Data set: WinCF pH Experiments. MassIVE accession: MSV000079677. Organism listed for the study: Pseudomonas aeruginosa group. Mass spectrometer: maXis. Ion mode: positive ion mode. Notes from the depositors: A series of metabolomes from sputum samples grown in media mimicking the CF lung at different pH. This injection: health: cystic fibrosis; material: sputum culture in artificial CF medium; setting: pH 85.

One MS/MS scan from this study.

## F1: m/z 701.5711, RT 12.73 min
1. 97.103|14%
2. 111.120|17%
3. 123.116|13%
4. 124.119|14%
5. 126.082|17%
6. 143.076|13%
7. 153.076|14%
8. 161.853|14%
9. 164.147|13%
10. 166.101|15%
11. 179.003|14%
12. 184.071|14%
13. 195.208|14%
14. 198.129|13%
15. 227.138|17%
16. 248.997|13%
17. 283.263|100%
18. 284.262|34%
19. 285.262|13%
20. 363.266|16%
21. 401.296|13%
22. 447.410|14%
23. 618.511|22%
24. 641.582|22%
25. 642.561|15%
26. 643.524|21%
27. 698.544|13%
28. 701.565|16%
Unassigned.
